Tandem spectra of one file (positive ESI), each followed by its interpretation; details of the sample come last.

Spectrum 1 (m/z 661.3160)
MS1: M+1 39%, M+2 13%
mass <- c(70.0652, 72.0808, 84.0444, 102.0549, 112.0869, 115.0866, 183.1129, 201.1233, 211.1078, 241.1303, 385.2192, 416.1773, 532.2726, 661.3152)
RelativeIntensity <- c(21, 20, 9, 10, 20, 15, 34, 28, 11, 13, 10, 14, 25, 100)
ann <- c("C4H8N+", "C4H10N+", "C4H6NO+", "C4H8NO2+", "C5H10N3+", "C5H11N2O+", "C9H15N2O2+", "C9H17N2O3+", "C10H15N2O3+", "C10H17N4O3+", NA, NA, "C21H38N7O9+", "C26H45N8O12+ precursor")
Ion C26H45N8O12+, likely [M+H]+ of C26H44N8O12; structure open. Retention time: 5.6 min. Collision energy 32.

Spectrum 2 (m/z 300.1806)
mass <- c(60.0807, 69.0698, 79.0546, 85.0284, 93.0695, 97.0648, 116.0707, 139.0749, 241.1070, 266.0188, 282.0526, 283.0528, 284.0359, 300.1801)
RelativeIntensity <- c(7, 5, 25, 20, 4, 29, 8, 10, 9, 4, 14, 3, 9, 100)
ann <- c("C3H10N+", "C5H9+", "C6H7+", "C4H5O2+", "C7H9+", "C6H9O+", "C5H10NO2+", "C8H11O2+", "C12H17O5+ loss of C3H9N", NA, NA, NA, NA, "C15H26NO5+ precursor")
Level 3: CAR 8:2;O | C15H25NO5 | [M+H]+. Retention time: 5.6 min. Collision energy 32.

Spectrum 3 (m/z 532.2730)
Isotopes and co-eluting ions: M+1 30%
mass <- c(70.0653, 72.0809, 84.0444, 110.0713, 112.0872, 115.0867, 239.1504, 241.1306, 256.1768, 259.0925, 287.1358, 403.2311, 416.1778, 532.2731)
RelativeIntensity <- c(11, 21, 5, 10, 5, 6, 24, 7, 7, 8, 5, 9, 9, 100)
ann <- c("C4H8N+", "C4H10N+", "C4H6NO+", "C5H8N3+", "C5H10N3+", "C5H11N2O+", "C11H19N4O2+", "C10H17N4O3+", "C11H22N5O2+", "C10H15N2O6+", "C11H19N4O5+", "C16H31N6O6+", "C16H26N5O8+", "C21H38N7O9+ precursor")
The ion is C21H38N7O9+. Retention time: 5.6 min. Collision energy 32.

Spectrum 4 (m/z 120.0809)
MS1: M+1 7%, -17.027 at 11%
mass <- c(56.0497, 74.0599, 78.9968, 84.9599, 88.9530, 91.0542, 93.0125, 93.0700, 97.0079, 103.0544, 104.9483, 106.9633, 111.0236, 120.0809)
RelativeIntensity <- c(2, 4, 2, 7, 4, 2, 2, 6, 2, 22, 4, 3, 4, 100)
ann <- c("C3H6N+ loss of C5H4", NA, NA, NA, NA, "C7H7+ loss of CH3N", NA, "C7H9+ loss of HCN", NA, "C8H7+ loss of NH3", NA, NA, NA, "C8H10N+ precursor")
The ion is C8H10N+. Likely class: Organonitrogen compounds. Possibly formed in the source. Retention time: 5.6 min. Collision energy 32.

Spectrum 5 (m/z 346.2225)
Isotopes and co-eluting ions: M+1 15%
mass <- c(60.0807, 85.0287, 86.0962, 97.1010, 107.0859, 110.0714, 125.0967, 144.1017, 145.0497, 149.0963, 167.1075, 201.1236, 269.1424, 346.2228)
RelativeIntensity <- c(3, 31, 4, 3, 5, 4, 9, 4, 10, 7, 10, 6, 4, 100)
ann <- c("C3H10N+", "C4H5O2+", "C5H12N+", "C7H13+", "C8H11+", NA, "C8H13O+", "C7H14NO2+", "C6H9O4+", "C10H13O+", "C10H15O2+", NA, NA, "C17H32NO6+ precursor")
Lipid: CAR 10:1;O2 (C17H31NO6, [M+H]+). Retention time: 5.6 min. Collision energy 32.

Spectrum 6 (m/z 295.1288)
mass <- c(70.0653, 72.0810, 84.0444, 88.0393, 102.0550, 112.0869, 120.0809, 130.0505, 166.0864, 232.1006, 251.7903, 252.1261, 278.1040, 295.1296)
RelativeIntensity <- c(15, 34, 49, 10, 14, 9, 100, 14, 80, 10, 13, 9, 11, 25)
ann <- c(NA, NA, "C4H6NO+", NA, NA, NA, "C8H10N+", "C5H8NO3+", "C9H12NO2+", NA, NA, NA, NA, "C14H19N2O5+ precursor")
Level 3: C14H18N2O5 | [M+H]+ | Glutamylphenylalanine or isomer | NC(CCC(=O)NC(Cc1ccccc1)C(=O)O)C(=O)O. Retention time: 5.6 min. Collision energy 32.

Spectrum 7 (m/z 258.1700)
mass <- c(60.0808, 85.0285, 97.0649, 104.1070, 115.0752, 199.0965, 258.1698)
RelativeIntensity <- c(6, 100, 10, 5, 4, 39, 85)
ann <- c("C3H10N+", "C4H5O2+", "C6H9O+", "C5H14NO+", "C6H11O2+", "C10H15O4+ loss of C3H9N", "C13H24NO4+ precursor")
CAR 6:1, C13H23NO4, [M+H]+; acylcarnitine by its class-specific fragments. Retention time: 5.6 min. Collision energy 32.

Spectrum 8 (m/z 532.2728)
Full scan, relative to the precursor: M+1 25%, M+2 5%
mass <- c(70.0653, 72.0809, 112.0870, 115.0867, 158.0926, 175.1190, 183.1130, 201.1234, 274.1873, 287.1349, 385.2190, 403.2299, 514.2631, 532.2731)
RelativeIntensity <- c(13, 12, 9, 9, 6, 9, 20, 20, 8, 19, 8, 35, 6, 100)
ann <- c("C4H8N+", "C4H10N+", "C5H10N3+", "C5H11N2O+", "C6H12N3O2+", "C6H15N4O2+", "C9H15N2O2+", "C9H17N2O3+", "C11H24N5O3+", NA, NA, "C16H31N6O6+", "C21H36N7O8+ loss of H2O", "C21H38N7O9+ precursor")
The ion is C21H38N7O9+. Likely class: Polypeptides. Retention time: 5.6 min. Collision energy 32.

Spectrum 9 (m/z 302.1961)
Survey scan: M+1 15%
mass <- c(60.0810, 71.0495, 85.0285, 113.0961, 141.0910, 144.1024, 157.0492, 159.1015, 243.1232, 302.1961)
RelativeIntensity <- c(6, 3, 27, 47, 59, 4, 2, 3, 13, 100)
ann <- c("C3H10N+", "C4H7O+", "C4H5O2+", "C7H13O+", "C8H13O2+", "C7H14NO2+", "C7H9O4+", "C8H15O3+", "C12H19O5+ loss of C3H9N", "C15H28NO5+ precursor")
[M+H]+ of CAR 8:1;O, C15H27NO5 (rule-based lipid annotation). Retention time: 5.7 min. Collision energy 32.

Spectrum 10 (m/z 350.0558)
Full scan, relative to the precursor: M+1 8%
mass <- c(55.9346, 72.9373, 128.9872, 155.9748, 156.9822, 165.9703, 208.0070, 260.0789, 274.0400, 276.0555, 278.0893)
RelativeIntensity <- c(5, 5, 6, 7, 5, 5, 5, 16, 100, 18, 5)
Unassigned. Retention time: 5.7 min. Collision energy 32.

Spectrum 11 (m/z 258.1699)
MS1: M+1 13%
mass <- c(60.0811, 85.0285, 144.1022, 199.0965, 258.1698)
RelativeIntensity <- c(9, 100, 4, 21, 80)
ann <- c("C3H10N+", "C4H5O2+", "C7H14NO2+", "C10H15O4+ loss of C3H9N", "C13H24NO4+ precursor")
Lipid: CAR 6:1 (C13H23NO4, [M+H]+). Retention time: 5.7 min. Collision energy 32.

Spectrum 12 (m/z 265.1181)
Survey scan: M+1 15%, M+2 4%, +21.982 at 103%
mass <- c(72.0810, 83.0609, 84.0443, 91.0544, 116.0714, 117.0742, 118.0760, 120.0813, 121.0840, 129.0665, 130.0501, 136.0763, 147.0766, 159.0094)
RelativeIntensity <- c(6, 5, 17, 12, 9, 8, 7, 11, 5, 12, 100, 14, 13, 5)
ann <- c(NA, "C4H7N2+", "C4H6NO+", "C7H7+", NA, NA, NA, NA, NA, "C5H9N2O2+", "C5H8NO3+", "C8H10NO+", "C5H11N2O3+", NA)
Tentative: Phenylacetylglutamine (C13H16N2O4, [M+H]+), N=C(O)CCC(N=C(O)Cc1ccccc1)C(=O)O, or a close isomer. Retention time: 5.7 min. Collision energy 32.

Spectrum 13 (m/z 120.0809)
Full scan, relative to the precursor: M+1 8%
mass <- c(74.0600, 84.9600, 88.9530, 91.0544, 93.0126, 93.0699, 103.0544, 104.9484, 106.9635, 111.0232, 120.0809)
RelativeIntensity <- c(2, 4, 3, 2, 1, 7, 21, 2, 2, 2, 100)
ann <- c(NA, NA, NA, "C7H7+ loss of CH3N", NA, "C7H9+ loss of HCN", "C8H7+ loss of NH3", NA, NA, NA, "C8H10N+ precursor")
The ion is C8H10N+. Retention time: 5.8 min. Collision energy 32.

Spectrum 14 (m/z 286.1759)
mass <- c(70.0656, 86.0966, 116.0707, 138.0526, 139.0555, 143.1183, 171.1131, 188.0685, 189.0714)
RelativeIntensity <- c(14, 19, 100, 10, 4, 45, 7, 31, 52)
ann <- c("C4H8N+", "C5H12N+", "C5H10NO2+", NA, NA, "C7H15N2O+", "C8H15N2O2+", NA, NA)
Ion C13H24N3O4+, likely [M+H]+ of C13H23N3O4; structure open. Retention time: 5.8 min. Collision energy 32.
Candidates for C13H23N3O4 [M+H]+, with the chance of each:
  Gly-Ile-Pro, CCC(C)C(NC(=O)CN)C(=O)N1CCCC1C(=O)O 0.07
  Gly-Leu-Pro, CC(C)CC(NC(=O)CN)C(=O)N1CCCC1C(=O)O 0.06
  CC(C)CC(N)C(=O)NCC(=O)N1CCCC1C(=O)O 0.05
  none of these 0.82

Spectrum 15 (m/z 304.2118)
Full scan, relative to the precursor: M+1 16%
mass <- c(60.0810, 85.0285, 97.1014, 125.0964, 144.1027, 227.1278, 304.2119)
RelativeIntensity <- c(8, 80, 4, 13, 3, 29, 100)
ann <- c("C3H10N+", "C4H5O2+", "C7H13+", "C8H13O+", "C7H14NO2+", "C12H19O4+ loss of C3H11NO", "C15H30NO5+ precursor")
acylcarnitine; CAR 8:0;O; C15H29NO5; [M+H]+. Retention time: 5.9 min. Collision energy 32.

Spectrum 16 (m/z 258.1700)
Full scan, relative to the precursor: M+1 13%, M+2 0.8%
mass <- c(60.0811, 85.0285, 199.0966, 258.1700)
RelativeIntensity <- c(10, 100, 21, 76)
ann <- c("C3H10N+", "C4H5O2+", "C10H15O4+ loss of C3H9N", "C13H24NO4+ precursor")
CAR 6:1, C13H23NO4, [M+H]+; acylcarnitine by its class-specific fragments. Retention time: 5.9 min. Collision energy 32.

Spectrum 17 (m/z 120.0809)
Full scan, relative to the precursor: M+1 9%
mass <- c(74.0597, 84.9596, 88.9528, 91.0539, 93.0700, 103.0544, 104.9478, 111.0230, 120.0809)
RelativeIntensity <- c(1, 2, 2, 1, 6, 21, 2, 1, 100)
ann <- c(NA, NA, NA, "C7H7+ loss of CH3N", "C7H9+ loss of HCN", "C8H7+ loss of NH3", NA, NA, "C8H10N+ precursor")
The ion is C8H10N+. Likely class: Organonitrogen compounds. Retention time: 5.9 min. Collision energy 32.

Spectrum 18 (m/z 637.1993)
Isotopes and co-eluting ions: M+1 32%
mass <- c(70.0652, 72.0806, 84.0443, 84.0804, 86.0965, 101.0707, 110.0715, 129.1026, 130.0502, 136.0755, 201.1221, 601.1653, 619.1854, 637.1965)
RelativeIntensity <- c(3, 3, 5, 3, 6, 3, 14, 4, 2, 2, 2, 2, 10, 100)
ann <- c("C4H8N+", "C4H10N+", "C4H6NO+", "C5H10N+", "C5H12N+", "C4H9N2O+", "C5H8N3+", "C6H13N2O+", "C5H8NO3+", "C8H10NO+", NA, NA, "C26H26F3N8O7+ loss of H2O", "C26H28F3N8O8+ precursor")
Level 4: C26H27F3N8O8 | [M+H]+. Retention time: 5.9 min. Collision energy 32.

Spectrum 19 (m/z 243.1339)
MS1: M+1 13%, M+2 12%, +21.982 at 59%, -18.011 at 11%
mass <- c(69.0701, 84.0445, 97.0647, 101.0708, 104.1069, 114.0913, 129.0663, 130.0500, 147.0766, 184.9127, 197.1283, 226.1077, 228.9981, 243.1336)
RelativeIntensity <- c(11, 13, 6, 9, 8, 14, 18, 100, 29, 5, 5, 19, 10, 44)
ann <- c("C5H9+", "C4H6NO+", "C6H9O+", "C4H9N2O+", "C5H14NO+", "C6H12NO+", "C5H9N2O2+", "C5H8NO3+", "C5H11N2O3+ loss of C6H8O", NA, "C10H17N2O2+ loss of CH2O2", "C11H16NO4+ loss of NH3", NA, "C11H19N2O4+ precursor")
Ion C11H19N2O4+, likely [M+H]+ of C11H18N2O4; structure open. Retention time: 5.9 min. Collision energy 32.

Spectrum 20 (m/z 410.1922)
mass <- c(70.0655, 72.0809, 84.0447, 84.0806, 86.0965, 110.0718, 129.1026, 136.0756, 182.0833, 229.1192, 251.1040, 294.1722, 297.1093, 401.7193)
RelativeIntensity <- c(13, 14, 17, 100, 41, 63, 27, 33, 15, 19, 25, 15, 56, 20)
ann <- c("C4H8N+", "C4H10N+", "C4H6NO+", "C5H10N+", "C5H12N+", "C5H8N3+", "C6H13N2O+", "C8H10NO+", "C12H10N2+•", "C10H17N2O4+", NA, NA, "C13H17N2O6+", NA)
Ion C19H28N3O7+, likely [M+H]+ of C19H27N3O7; structure open. Retention time: 5.9 min. Collision energy 32.

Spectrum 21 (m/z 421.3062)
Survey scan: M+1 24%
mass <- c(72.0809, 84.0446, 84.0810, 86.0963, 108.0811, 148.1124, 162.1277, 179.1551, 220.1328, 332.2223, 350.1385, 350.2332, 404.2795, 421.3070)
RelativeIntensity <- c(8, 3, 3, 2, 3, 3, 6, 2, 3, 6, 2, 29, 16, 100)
ann <- c("C4H10N+", "C4H6NO+", "C5H10N+", "C5H12N+", "C7H10N+", "C10H14N+", "C11H16N+", "C11H19N2+", "C13H18NO2+", "C20H30NO3+ loss of C4H11NO", NA, "C20H32NO4+ loss of C4H9N", "C24H38NO4+ loss of NH3", "C24H41N2O4+ precursor")
Best ion formula, uncertain: C24H41N2O4+. Retention time: 6.0 min. Collision energy 32.

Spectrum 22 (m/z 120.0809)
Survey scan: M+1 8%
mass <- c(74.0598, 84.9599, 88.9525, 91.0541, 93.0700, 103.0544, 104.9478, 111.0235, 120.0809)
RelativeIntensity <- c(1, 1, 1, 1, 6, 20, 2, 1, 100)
ann <- c(NA, NA, NA, "C7H7+ loss of CH3N", "C7H9+ loss of HCN", "C8H7+ loss of NH3", NA, NA, "C8H10N+ precursor")
The ion is C8H10N+. Retention time: 6.0 min. Collision energy 32.

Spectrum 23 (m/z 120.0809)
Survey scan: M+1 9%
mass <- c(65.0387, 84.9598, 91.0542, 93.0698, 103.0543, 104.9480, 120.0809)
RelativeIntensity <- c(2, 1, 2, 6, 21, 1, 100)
ann <- c("C5H5+ loss of C3H5N", NA, "C7H7+ loss of CH3N", "C7H9+ loss of HCN", "C8H7+ loss of NH3", NA, "C8H10N+ precursor")
The ion is C8H10N+. Retention time: 6.1 min. Collision energy 32.

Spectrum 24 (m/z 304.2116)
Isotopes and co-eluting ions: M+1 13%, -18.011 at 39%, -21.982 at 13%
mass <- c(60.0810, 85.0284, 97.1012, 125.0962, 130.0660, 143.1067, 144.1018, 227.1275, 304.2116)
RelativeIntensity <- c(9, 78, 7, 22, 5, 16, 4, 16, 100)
ann <- c("C3H10N+", "C4H5O2+", "C7H13+", "C8H13O+", "C9H8N+", "C8H15O2+", "C7H14NO2+", "C12H19O4+ loss of C3H11NO", "C15H30NO5+ precursor")
CAR 8:0;O, C15H29NO5, [M+H]+; acylcarnitine by its class-specific fragments. Only the carbons, unsaturation and extra oxygens of the chain are known. Retention time: 6.1 min. Collision energy 32.

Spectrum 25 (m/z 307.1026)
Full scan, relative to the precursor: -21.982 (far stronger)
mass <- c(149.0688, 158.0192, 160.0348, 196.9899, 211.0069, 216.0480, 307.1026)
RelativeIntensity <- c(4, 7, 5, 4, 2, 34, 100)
Not annotated. Retention time: 6.1 min. Collision energy 32.

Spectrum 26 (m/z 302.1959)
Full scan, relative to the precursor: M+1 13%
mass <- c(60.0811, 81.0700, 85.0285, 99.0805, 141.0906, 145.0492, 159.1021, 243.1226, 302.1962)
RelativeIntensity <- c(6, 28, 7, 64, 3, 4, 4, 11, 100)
ann <- c("C3H10N+", "C6H9+", "C4H5O2+", "C6H11O+", "C8H13O2+", "C6H9O4+", "C8H15O3+", "C12H19O5+ loss of C3H9N", "C15H28NO5+ precursor")
The ion is C15H28NO5+. Retention time: 6.1 min. Collision energy 32.

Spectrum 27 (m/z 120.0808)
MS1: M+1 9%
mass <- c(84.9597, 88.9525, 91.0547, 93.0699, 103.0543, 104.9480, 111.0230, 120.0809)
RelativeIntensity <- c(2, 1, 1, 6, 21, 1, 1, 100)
ann <- c(NA, NA, "C7H7+ loss of CH3N", "C7H9+ loss of HCN", "C8H7+ loss of NH3", NA, NA, "C8H10N+ precursor")
The ion is C8H10N+. Retention time: 6.2 min. Collision energy 32.

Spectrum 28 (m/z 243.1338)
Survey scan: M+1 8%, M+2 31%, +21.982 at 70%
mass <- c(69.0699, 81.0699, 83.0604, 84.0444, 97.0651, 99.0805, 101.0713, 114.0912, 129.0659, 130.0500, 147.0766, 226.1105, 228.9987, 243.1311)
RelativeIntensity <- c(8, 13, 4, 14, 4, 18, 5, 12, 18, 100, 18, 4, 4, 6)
ann <- c("C5H9+", "C6H9+", "C4H7N2+", "C4H6NO+", "C6H9O+", "C6H11O+", "C4H9N2O+", "C6H12NO+", "C5H9N2O2+", "C5H8NO3+", "C5H11N2O3+ loss of C6H8O", NA, NA, NA)
The ion is C11H19N2O4+. Likely class: Carboxylic acids and derivatives. Retention time: 6.2 min. Collision energy 32.

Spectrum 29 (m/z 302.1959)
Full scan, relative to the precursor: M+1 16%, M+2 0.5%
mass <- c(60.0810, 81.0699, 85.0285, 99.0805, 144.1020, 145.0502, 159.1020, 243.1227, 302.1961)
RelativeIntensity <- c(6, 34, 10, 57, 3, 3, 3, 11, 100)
ann <- c("C3H10N+", "C6H9+", "C4H5O2+", "C6H11O+", "C7H14NO2+", "C6H9O4+", "C8H15O3+", "C12H19O5+ loss of C3H9N", "C15H28NO5+ precursor")
Ion C15H28NO5+, likely [M+H]+ of C15H27NO5; structure open. Retention time: 6.2 min. Collision energy 32.
Candidates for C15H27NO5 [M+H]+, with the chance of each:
  CC1CCCC(CC(=O)OC(CC(=O)[O-])C[N+](C)(C)C)O1 (in silico) 0.12
  CCC1CCC(CC(=O)OC(CC(=O)[O-])C[N+](C)(C)C)O1 (in silico) 0.03
  none of these 0.85

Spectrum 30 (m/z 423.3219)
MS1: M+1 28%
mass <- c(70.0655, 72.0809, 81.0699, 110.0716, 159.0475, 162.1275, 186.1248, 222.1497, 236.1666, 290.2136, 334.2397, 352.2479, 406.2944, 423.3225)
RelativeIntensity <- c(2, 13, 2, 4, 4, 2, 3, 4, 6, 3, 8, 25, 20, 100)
ann <- c("C4H8N+", "C4H10N+", "C6H9+", NA, NA, "C11H16N+", NA, "C13H20NO2+", NA, NA, NA, "C20H34NO4+ loss of C4H9N", "C24H40NO4+ loss of NH3", "C24H43N2O4+ precursor")
The ion is C24H43N2O4+. Retention time: 6.3 min. Collision energy 32.

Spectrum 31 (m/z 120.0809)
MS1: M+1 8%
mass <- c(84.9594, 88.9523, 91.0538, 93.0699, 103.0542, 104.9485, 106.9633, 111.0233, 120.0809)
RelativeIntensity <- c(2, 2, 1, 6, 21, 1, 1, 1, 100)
ann <- c(NA, NA, "C7H7+ loss of CH3N", "C7H9+ loss of HCN", "C8H7+ loss of NH3", NA, NA, NA, "C8H10N+ precursor")
The ion is C8H10N+. Retention time: 6.3 min. Collision energy 32.

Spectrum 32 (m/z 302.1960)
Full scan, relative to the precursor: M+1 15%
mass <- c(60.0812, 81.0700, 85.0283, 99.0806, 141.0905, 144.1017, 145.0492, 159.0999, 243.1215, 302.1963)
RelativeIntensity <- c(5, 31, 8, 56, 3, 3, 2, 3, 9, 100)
ann <- c("C3H10N+", "C6H9+", "C4H5O2+", "C6H11O+", "C8H13O2+", "C7H14NO2+", "C6H9O4+", NA, NA, "C15H28NO5+ precursor")
The ion is C15H28NO5+. Retention time: 6.3 min. Collision energy 32.

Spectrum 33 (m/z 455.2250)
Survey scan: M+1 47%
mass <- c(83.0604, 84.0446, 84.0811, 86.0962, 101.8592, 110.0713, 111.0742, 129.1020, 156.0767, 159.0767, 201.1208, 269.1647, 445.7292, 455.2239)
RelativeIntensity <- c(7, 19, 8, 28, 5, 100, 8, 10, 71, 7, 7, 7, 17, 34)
ann <- c("C4H7N2+", "C4H6NO+", "C5H10N+", "C5H12N+", NA, "C5H8N3+", NA, "C6H13N2O+", "C6H10N3O2+", "C6H11N2O3+", NA, "C17H21N2O+", NA, "C19H31N6O7+ precursor")
Ion C19H31N6O7+, likely [M+H]+ of C19H30N6O7; structure open. Retention time: 6.4 min. Collision energy 32.
Candidates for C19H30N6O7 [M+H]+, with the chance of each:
  CCC(C)C(NC(=O)CNC(=O)C(N)CCC(=O)O)C(=O)NC(Cc1cnc[nH]1)C(=O)O (in silico) 0.12
  CC(C)CC(NC(=O)CNC(=O)C(N)CCC(=O)O)C(=O)NC(Cc1cnc[nH]1)C(=O)O (in silico) 0.04
  none of these 0.84

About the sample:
Sample origin: Homo sapiens
Mass spectrometer: Thermo Q Exactive HF-X Orbitrap
Study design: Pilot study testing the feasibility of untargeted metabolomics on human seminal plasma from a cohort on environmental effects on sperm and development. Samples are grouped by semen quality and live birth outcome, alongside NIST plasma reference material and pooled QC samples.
Sample metadata: clinical group: normal semen quality; material: seminal plasma; birth outcome: Not-live birth; seminal quality: NSQ; chromatography: Reversed phase; Acquity UPLC HSS T3 C18 (100 x 2.1mm, 1.8um)
Title: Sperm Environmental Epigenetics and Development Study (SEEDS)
